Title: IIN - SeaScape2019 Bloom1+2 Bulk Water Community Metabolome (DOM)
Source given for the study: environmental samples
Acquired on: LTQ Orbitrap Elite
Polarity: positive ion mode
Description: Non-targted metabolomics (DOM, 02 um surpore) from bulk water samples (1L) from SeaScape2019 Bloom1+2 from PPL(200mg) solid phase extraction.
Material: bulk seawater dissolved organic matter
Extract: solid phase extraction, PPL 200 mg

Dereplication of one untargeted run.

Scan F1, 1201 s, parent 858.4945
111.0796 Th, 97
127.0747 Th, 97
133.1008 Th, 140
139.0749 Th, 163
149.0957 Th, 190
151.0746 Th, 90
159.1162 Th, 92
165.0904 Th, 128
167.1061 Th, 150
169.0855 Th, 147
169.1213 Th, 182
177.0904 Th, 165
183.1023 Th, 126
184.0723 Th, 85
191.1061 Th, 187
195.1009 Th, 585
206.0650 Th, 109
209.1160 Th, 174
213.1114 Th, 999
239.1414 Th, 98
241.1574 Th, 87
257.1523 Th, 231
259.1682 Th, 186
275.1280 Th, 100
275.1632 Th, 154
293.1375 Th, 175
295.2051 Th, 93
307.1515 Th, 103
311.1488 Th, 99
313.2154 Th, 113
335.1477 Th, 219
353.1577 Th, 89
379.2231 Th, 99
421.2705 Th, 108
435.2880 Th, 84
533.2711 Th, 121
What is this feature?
Composition C47H72NO13+; not identified further. Confidence 0.97.
Annotated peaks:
- 111.0796 C7H11O+
- 127.0747 C7H11O2+
- 133.1008 C10H13+
- 139.0749 C8H11O2+
- 149.0957 C10H13O+
- 151.0746 C9H11O2+
- 159.1162 C12H15+
- 165.0904 C10H13O2+
- 167.1061 C10H15O2+
- 169.0855 C9H13O3+
- 169.1213 C10H17O2+
- 177.0904 C11H13O2+
- 191.1061 C12H15O2+
- 195.1009 C11H15O3+
- 206.0650 C7H12NO6+
- 209.1160 C12H17O3+
- 213.1114 C11H17O4+
- 239.1414 C17H19O+
- 241.1574 C17H21O+
- 257.1523 C17H21O2+
- 259.1682 C17H23O2+
- 275.1280 C16H19O4+
- 275.1632 C17H23O3+
- 293.1375 C16H21O5+
- 295.2051 C21H27O+
- 311.1488 C16H23O6+
- 313.2154 C21H29O2+
- 335.1477 C18H23O6+
- 353.1577 C18H25O7+
- 435.2880 C29H39O3+
- 533.2711 C29H41O9+

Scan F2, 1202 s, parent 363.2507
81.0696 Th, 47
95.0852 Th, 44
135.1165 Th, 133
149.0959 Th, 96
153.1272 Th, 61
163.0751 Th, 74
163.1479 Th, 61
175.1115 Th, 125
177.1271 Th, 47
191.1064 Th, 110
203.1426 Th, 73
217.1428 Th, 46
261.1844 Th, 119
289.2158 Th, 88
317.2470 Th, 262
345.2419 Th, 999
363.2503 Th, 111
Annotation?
Composition C22H35O4+; not identified further. Confidence 1.00.
Annotated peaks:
- 81.0696 C6H9+
- 95.0852 C7H11+
- 135.1165 C10H15+
- 149.0959 C10H13O+
- 153.1272 C10H17O+
- 163.0751 C10H11O2+
- 163.1479 C12H19+
- 175.1115 C12H15O+
- 177.1271 C12H17O+
- 191.1064 C12H15O2+
- 203.1426 C14H19O+
- 217.1428 C11H21O4+
- 261.1844 C17H25O2+
- 289.2158 C19H29O2+ (C3H6O2 lost)
- 317.2470 C21H33O2+ (CH2O2 lost)
- 345.2419 C22H33O3+ (H2O lost)
- 363.2503 precursor

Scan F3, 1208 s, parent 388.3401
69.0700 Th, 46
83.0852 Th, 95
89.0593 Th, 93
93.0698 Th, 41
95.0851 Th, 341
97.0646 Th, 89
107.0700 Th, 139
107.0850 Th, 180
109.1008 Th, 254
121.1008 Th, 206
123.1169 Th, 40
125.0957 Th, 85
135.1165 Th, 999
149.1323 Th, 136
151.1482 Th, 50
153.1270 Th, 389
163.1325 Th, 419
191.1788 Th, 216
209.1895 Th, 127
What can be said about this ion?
Likely formula C22H42O4 ([M+NH4]+, ion C22H46NO4+). Confidence 0.95.
Annotated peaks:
- 69.0700 C5H9+
- 83.0852 C6H11+
- 93.0698 C7H9+
- 95.0851 C7H11+
- 97.0646 C6H9O+
- 107.0700 C4H11O3+
- 107.0850 C8H11+
- 109.1008 C8H13+
- 121.1008 C9H13+
- 123.1169 C9H15+
- 125.0957 C8H13O+
- 135.1165 C10H15+
- 149.1323 C11H17+
- 151.1482 C11H19+
- 153.1270 C10H17O+
- 163.1325 C8H19O3+
- 191.1788 C14H23+
- 209.1895 C14H25O+

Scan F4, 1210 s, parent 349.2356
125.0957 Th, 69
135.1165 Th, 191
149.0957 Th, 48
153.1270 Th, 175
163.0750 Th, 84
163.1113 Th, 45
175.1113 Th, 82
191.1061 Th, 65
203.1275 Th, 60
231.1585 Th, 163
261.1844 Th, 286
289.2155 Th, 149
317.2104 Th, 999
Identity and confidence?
Likely formula C21H32O4 ([M+H]+, ion C21H33O4+). Confidence 0.89.
Annotated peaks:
- 125.0957 C8H13O+
- 135.1165 C10H15+
- 149.0957 C10H13O+
- 153.1270 C10H17O+
- 163.0750 C10H11O2+
- 163.1113 C11H15O+
- 175.1113 C12H15O+
- 191.1061 C12H15O2+
- 203.1275 C10H19O4+
- 231.1585 C12H23O4+
- 261.1844 C17H25O2+ (C4H8O2 lost)
- 289.2155 C19H29O2+ (C2H4O2 lost)
- 317.2104 C20H29O3+ (CH4O lost)

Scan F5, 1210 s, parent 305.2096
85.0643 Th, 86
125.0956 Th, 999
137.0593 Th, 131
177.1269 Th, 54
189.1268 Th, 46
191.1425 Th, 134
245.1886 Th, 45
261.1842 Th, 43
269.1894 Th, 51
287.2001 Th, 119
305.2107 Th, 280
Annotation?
Composition C19H29O3+; not identified further. Confidence 1.00.
Annotated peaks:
- 85.0643 C5H9O+
- 125.0956 C8H13O+
- 137.0593 C8H9O2+
- 177.1269 C12H17O+
- 189.1268 C13H17O+
- 191.1425 C13H19O+
- 245.1886 C17H25O+ (C2H4O2 lost)
- 261.1842 C17H25O2+ (C2H4O lost)
- 269.1894 C19H25O+ (2 H2O lost)
- 287.2001 C19H27O2+ (H2O lost)
- 305.2107 precursor

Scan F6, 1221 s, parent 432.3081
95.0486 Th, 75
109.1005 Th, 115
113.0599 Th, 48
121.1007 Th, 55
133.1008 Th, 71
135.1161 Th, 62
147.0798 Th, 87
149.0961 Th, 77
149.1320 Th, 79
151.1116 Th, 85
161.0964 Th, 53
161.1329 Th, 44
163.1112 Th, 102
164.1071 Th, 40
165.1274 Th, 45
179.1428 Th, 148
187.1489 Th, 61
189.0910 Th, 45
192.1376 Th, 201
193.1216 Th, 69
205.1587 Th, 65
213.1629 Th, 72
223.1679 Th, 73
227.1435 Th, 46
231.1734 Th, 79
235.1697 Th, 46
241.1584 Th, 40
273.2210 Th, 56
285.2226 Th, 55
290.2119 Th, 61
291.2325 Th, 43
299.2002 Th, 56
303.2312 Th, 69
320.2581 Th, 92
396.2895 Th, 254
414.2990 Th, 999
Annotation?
Composition C26H42NO4+; not identified further. Confidence 0.99.
Annotated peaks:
- 95.0486 C6H7O+
- 109.1005 C8H13+
- 113.0599 C6H9O2+
- 121.1007 C9H13+
- 133.1008 C10H13+
- 135.1161 C10H15+
- 147.0798 C10H11O+
- 149.0961 C10H13O+
- 149.1320 C11H17+
- 151.1116 C10H15O+
- 161.0964 C11H13O+
- 161.1329 C12H17+
- 163.1112 C11H15O+
- 164.1071 C10H14NO+
- 165.1274 C11H17O+
- 179.1428 C12H19O+
- 189.0910 C12H13O2+
- 192.1376 C12H18NO+
- 193.1216 C12H17O2+
- 205.1587 C14H21O+
- 213.1629 C16H21+
- 223.1679 C14H23O2+
- 231.1734 C16H23O+
- 241.1584 C17H21O+
- 273.2210 C19H29O+
- 299.2002 C20H27O2+
- 303.2312 C20H31O2+
- 320.2581 C20H34NO2+
- 396.2895 C26H38NO2+ (2 H2O lost)
- 414.2990 C26H40NO3+ (H2O lost)

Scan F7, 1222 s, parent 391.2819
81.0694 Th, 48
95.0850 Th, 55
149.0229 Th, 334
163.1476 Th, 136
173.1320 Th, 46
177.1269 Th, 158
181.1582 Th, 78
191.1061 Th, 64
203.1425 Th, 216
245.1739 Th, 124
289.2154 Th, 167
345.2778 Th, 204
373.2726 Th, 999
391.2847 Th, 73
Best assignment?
Composition C24H39O4+; not identified further. Confidence 0.99.
Annotated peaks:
- 81.0694 C6H9+
- 95.0850 C7H11+
- 149.0229 C8H5O3+
- 163.1476 C12H19+
- 173.1320 C13H17+
- 177.1269 C12H17O+
- 181.1582 C12H21O+
- 191.1061 C12H15O2+
- 203.1425 C14H19O+
- 245.1739 C13H25O4+
- 289.2154 C19H29O2+
- 345.2778 C23H37O2+ (CH2O2 lost)
- 373.2726 C24H37O3+ (H2O lost)
- 391.2847 precursor

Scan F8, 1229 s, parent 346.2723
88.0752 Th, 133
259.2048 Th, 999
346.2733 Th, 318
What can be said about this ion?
Composition C22H36NO2+; not identified further. Confidence 0.98.
Annotated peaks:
- 88.0752 C4H10NO+
- 259.2048 C18H27O+ (C4H9NO lost)
- 346.2733 precursor

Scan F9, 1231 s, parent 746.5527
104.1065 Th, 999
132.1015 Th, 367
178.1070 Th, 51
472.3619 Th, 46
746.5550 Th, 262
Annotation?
Likely formula C44H75NO8 ([M+H]+, ion C44H76NO8+). Confidence 1.00.
Annotated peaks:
- 104.1065 C5H14NO+
- 132.1015 C6H14NO2+
- 178.1070 C7H16NO4+
- 472.3619 C26H50NO6+
- 746.5550 precursor

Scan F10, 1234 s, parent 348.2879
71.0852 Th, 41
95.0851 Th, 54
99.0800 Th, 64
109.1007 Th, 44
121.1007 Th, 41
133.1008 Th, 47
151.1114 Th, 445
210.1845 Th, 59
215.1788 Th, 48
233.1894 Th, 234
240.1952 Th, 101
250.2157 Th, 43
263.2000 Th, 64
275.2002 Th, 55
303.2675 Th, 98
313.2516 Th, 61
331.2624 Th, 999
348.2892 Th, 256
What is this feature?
Composition C22H38NO2+; not identified further. Confidence 1.00.
Annotated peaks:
- 71.0852 C5H11+
- 95.0851 C7H11+
- 99.0800 C6H11O+
- 109.1007 C8H13+
- 121.1007 C9H13+
- 133.1008 C10H13+
- 151.1114 C10H15O+
- 210.1845 C13H24NO+
- 215.1788 C16H23+
- 233.1894 C16H25O+
- 240.1952 C14H26NO2+
- 250.2157 C16H28NO+ (C6H10O lost)
- 263.2000 C17H27O2+ (C5H11N lost)
- 275.2002 C18H27O2+ (C4H11N lost)
- 303.2675 C21H35O+ (CH3NO lost)
- 313.2516 C22H33O+ (H2O + NH3 lost)
- 331.2624 C22H35O2+ (NH3 lost)
- 348.2892 precursor

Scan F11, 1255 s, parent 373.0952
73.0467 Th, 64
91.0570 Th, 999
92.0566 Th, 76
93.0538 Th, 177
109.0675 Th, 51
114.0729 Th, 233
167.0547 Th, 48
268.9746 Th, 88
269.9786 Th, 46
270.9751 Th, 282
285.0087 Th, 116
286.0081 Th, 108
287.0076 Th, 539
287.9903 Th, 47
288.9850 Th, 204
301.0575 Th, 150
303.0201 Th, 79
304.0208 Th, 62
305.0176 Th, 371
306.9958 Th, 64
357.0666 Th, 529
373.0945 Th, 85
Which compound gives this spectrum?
Unknown.

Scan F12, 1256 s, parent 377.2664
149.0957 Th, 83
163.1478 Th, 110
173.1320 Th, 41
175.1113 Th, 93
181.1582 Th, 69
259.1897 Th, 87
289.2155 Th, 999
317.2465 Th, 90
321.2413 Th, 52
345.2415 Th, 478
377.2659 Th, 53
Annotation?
Composition C23H37O4+; not identified further. Confidence 0.99.
Annotated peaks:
- 149.0957 C10H13O+
- 163.1478 C12H19+
- 173.1320 C13H17+
- 175.1113 C12H15O+
- 181.1582 C12H21O+
- 259.1897 C14H27O4+
- 289.2155 C19H29O2+ (C4H8O2 lost)
- 317.2465 C21H33O2+ (C2H4O2 lost)
- 321.2413 C20H33O3+ (C3H4O lost)
- 345.2415 C22H33O3+ (CH4O lost)
- 377.2659 precursor

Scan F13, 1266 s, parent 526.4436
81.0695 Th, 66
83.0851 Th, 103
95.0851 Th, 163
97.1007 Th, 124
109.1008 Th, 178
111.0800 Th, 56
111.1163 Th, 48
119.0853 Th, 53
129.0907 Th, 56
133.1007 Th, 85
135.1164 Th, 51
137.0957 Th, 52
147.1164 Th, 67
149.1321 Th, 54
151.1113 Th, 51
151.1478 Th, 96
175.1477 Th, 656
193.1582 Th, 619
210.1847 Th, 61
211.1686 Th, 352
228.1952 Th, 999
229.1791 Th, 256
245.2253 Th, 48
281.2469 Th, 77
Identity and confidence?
The ion is best explained as C31H60NO5+.
Annotated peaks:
- 81.0695 C6H9+
- 83.0851 C6H11+
- 95.0851 C7H11+
- 97.1007 C7H13+
- 109.1008 C8H13+
- 111.0800 C7H11O+
- 111.1163 C8H15+
- 119.0853 C9H11+
- 129.0907 C7H13O2+
- 133.1007 C10H13+
- 135.1164 C10H15+
- 137.0957 C9H13O+
- 147.1164 C11H15+
- 149.1321 C11H17+
- 151.1113 C10H15O+
- 151.1478 C11H19+
- 175.1477 C13H19+
- 193.1582 C13H21O+
- 210.1847 C13H24NO+
- 211.1686 C13H23O2+
- 228.1952 C13H26NO2+
- 229.1791 C13H25O3+
- 245.2253 C18H29+
- 281.2469 C18H33O2+

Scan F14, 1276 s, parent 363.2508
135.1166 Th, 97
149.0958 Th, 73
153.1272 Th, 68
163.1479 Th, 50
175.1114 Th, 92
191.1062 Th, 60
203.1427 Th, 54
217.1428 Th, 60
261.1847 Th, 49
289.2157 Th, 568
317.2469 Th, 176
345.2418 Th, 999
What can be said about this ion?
Composition C22H35O4+; not identified further. Confidence 0.99.
Annotated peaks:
- 135.1166 C10H15+
- 149.0958 C10H13O+
- 153.1272 C10H17O+
- 163.1479 C12H19+
- 175.1114 C12H15O+
- 191.1062 C12H15O2+
- 203.1427 C14H19O+
- 217.1428 C11H21O4+
- 261.1847 C17H25O2+
- 289.2157 C19H29O2+ (C3H6O2 lost)
- 317.2469 C21H33O2+ (CH2O2 lost)
- 345.2418 C22H33O3+ (H2O lost)

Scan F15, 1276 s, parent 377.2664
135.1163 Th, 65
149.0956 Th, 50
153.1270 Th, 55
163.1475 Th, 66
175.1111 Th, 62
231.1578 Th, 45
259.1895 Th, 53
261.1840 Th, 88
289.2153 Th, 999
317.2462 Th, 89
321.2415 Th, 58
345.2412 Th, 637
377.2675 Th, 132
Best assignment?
Composition C23H37O4+; not identified further. Confidence 0.99.
Annotated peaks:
- 135.1163 C10H15+
- 149.0956 C10H13O+
- 153.1270 C10H17O+
- 163.1475 C12H19+
- 175.1111 C12H15O+
- 231.1578 C12H23O4+
- 259.1895 C14H27O4+
- 261.1840 C17H25O2+
- 289.2153 C19H29O2+ (C4H8O2 lost)
- 317.2462 C21H33O2+ (C2H4O2 lost)
- 321.2415 C20H33O3+ (C3H4O lost)
- 345.2412 C22H33O3+ (CH4O lost)
- 377.2675 precursor

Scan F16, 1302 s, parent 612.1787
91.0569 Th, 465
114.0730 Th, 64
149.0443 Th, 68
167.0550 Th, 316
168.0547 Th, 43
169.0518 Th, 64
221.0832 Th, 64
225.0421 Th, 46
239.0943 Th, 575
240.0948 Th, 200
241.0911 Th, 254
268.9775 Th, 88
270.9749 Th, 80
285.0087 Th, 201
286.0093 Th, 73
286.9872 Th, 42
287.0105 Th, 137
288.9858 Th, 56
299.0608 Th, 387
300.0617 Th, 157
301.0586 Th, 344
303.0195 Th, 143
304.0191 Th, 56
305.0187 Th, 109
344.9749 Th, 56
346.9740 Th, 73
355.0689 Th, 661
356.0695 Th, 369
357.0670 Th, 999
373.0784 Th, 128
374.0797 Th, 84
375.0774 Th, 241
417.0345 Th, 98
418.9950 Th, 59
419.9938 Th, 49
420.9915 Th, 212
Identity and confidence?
No annotation.

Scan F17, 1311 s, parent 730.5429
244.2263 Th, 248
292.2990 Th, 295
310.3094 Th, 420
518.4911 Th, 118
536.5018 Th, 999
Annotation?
Likely formula C40H75NO10 ([M+H]+, ion C40H76NO10+). Confidence 0.96.
Chance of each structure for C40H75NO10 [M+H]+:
- CCCCCCC=CCCCCCCCCCC(O)C(COC1OC(C(=O)O)C(O)C(O)C1O)NC(=O)C(O)CCCCCCCCCCCC: 0.45
- not listed: 0.55
Annotated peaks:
- 244.2263 C14H30NO2+
- 292.2990 C20H38N+
- 310.3094 C20H40NO+
- 518.4911 C34H64NO2+
- 536.5018 C34H66NO3+

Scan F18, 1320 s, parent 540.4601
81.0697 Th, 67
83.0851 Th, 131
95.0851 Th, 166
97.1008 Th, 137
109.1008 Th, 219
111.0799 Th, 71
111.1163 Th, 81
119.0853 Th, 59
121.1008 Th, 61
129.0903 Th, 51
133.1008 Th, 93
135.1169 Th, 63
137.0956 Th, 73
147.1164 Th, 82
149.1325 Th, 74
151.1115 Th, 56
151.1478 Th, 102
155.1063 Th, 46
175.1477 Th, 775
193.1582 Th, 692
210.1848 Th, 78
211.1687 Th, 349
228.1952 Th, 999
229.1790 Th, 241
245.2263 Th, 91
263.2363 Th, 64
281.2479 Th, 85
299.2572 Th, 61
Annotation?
Best ion formula, uncertain: C32H62NO5+. Confidence 0.76.
Annotated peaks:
- 81.0697 C6H9+
- 83.0851 C6H11+
- 95.0851 C7H11+
- 97.1008 C7H13+
- 109.1008 C8H13+
- 111.0799 C7H11O+
- 111.1163 C8H15+
- 119.0853 C9H11+
- 121.1008 C9H13+
- 129.0903 C7H13O2+
- 133.1008 C10H13+
- 135.1169 C10H15+
- 137.0956 C9H13O+
- 147.1164 C11H15+
- 149.1325 C11H17+
- 151.1115 C10H15O+
- 151.1478 C11H19+
- 155.1063 C9H15O2+
- 175.1477 C13H19+
- 193.1582 C13H21O+
- 210.1848 C13H24NO+
- 211.1687 C13H23O2+
- 228.1952 C13H26NO2+
- 229.1790 C13H25O3+
- 245.2263 C18H29+
- 263.2363 C18H31O+
- 299.2572 C18H35O3+
